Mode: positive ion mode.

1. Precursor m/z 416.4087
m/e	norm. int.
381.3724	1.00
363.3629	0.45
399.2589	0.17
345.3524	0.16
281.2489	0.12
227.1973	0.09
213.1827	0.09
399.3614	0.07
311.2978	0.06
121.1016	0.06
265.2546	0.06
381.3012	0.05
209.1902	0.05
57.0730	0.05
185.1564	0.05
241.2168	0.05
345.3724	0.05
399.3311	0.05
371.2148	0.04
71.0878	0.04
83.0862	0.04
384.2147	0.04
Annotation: C25H54NO3+; most likely C25H50O3 as [M+NH4]+. No structure assigned. Class: Fatty Acyls. It comes off at 3.4 min.
Peak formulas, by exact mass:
- 83.0862 = C6H11+
- 121.1016 = C9H13+
- 209.1902 = C14H25O+
- 345.3524 = C25H45+
- 363.3629 = C25H47O+
- 381.3724 = C25H49O2+
Candidates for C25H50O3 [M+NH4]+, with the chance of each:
- 17-hydroxypentacosanoic acid, CCCCCCCCC(O)CCCCCCCCCCCCCCCC(=O)O: 0.07
- 13-hydroxypentacosanoic acid, CCCCCCCCCCCCC(O)CCCCCCCCCCCC(=O)O (in silico): 0.07
- 16-hydroxypentacosanoic acid, CCCCCCCCCC(O)CCCCCCCCCCCCCCC(=O)O: 0.06
- 18-hydroxypentacosanoic acid, CCCCCCCC(O)CCCCCCCCCCCCCCCCC(=O)O: 0.05
- 15-Hydroxy-pentacosanoic acid, CCCCCCCCCCC(O)CCCCCCCCCCCCCC(=O)O: 0.05
- none of these: 0.70

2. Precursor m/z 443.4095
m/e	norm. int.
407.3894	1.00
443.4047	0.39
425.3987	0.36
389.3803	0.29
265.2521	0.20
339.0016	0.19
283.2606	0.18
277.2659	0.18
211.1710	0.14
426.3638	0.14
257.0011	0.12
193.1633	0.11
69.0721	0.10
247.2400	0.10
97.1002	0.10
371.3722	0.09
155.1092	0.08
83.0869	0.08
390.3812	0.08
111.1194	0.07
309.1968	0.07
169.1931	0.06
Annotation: The ion is C27H55O4+. It comes off at 3.1 min.
Peak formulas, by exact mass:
- 83.0869 = C6H11+
- 97.1002 = C7H13+
- 211.1710 = C13H23O2+
- 389.3803 = C27H49O+
- 407.3894 = C27H51O2+
- 425.3987 = C27H53O3+

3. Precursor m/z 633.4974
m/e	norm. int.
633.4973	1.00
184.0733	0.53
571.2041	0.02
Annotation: SM 29:1;O2, C34H69N2O6P, [M+H]+; sphingomyelin by its class-specific fragments. It comes off at 4.0 min.
Peak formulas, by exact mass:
- 184.0733 = C5H15NO4P+
- 633.4973 = C34H70N2O6P+ (precursor)

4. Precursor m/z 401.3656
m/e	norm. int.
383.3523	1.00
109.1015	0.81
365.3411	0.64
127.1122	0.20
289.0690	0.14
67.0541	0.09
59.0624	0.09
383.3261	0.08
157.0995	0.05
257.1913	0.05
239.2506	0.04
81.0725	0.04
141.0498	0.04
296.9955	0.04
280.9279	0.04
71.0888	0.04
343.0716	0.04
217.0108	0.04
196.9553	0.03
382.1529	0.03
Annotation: C24H49O4+; most likely C24H48O4 as [M+H]+. No structure assigned. Class: Fatty Acyls. It comes off at 3.8 min.
Peak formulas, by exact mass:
- 67.0541 = C5H7+
- 109.1015 = C8H13+
- 127.1122 = C8H15O+
- 365.3411 = C24H45O2+
- 383.3523 = C24H47O3+

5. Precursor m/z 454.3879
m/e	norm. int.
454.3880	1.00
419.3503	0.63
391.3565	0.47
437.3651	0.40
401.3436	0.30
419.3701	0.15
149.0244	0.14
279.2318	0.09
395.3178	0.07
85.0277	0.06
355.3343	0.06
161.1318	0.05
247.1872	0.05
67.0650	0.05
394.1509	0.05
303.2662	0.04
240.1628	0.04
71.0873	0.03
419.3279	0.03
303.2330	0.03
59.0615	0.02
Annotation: Best ion formula, uncertain: C27H52NO4+. It comes off at 2.4 min.
Peak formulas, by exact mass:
- 85.0277 = C4H5O2+
- 161.1318 = C12H17+
- 279.2318 = C18H31O2+
- 355.3343 = C26H43+
- 391.3565 = C26H47O2+
- 395.3178 = C24H43O4+
- 401.3436 = C27H45O2+
- 419.3503 = C27H47O3+
- 437.3651 = C27H49O4+
- 454.3880 = C27H52NO4+ (precursor)

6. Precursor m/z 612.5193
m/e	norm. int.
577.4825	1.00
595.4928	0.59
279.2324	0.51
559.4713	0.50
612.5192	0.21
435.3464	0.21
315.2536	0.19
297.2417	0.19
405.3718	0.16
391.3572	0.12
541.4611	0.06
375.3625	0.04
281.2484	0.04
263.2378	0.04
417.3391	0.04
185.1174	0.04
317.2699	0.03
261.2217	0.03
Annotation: C36H70NO6+; most likely C36H66O6 as [M+NH4]+. No structure assigned. It comes off at 2.6 min.
Peak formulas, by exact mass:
- 263.2378 = C18H31O+
- 279.2324 = C18H31O2+
- 281.2484 = C18H33O2+
- 297.2417 = C18H33O3+
- 315.2536 = C18H35O4+
- 375.3625 = C26H47O+
- 391.3572 = C26H47O2+
- 405.3718 = C27H49O2+
- 541.4611 = C36H61O3+
- 559.4713 = C36H63O4+
- 577.4825 = C36H65O5+
- 595.4928 = C36H67O6+
- 612.5192 = C36H70NO6+ (precursor)

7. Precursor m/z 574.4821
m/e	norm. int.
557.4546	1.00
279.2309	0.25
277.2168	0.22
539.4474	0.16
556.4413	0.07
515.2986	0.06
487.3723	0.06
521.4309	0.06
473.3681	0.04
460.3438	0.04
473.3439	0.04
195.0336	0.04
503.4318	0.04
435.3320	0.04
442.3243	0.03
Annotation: The ion is C36H64NO4+. It comes off at 3.5 min.
Peak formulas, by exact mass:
- 277.2168 = C18H29O2+
- 279.2309 = C18H31O2+
- 539.4474 = C36H59O3+
- 557.4546 = C36H61O4+

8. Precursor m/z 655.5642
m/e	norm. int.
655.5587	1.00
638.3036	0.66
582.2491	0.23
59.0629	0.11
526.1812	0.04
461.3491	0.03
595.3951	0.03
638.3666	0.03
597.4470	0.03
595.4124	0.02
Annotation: Not annotated. It comes off at 3.3 min.

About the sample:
Source: Homo sapiens
Run details: material: fasted plasma; clinical group: healthy control; method: positive mode QTOF
Title: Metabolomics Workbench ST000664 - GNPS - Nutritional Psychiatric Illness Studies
